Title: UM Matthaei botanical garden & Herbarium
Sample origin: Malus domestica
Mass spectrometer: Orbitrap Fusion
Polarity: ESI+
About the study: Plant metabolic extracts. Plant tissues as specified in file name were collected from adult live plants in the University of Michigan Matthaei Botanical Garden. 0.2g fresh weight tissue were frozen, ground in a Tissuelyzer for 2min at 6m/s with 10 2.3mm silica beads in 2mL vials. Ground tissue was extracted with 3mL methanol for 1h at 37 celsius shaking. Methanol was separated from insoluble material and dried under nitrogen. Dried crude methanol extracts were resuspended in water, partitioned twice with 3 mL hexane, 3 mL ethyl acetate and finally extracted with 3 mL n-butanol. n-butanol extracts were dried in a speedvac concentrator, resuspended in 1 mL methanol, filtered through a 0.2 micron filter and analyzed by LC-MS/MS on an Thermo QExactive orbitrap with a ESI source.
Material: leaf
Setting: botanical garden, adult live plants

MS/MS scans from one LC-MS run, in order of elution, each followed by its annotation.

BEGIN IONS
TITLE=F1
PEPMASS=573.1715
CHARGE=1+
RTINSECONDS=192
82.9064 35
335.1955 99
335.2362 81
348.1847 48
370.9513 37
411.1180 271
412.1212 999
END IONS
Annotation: No confident match or formula.

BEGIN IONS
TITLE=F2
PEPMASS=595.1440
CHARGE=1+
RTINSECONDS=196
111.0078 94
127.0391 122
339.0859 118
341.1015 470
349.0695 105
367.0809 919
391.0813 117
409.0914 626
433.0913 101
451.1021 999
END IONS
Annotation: The ion is C30H27O13+. Confidence 0.95.
Assigned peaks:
111.0078 C5H3O3+
127.0391 C6H7O3+
339.0859 C19H15O6+
341.1015 C19H17O6+
349.0695 C20H13O6+
367.0809 C20H15O7+
391.0813 C22H15O7+
409.0914 C22H17O8+
433.0913 C24H17O8+
451.1021 C24H19O9+

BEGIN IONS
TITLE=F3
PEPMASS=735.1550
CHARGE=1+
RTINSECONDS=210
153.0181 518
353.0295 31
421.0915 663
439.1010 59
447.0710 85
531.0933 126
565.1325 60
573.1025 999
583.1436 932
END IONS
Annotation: Ion C36H31O17+, likely [M+H]+ of C36H30O17; structure open. Class: Flavonoids. Confidence 0.90.
Assigned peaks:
153.0181 C7H5O4+
421.0915 C23H17O8+
439.1010 C23H19O9+
447.0710 C24H15O9+
531.0933 C28H19O11+
565.1325 C29H25O12+
573.1025 C30H21O12+
583.1436 C29H27O13+
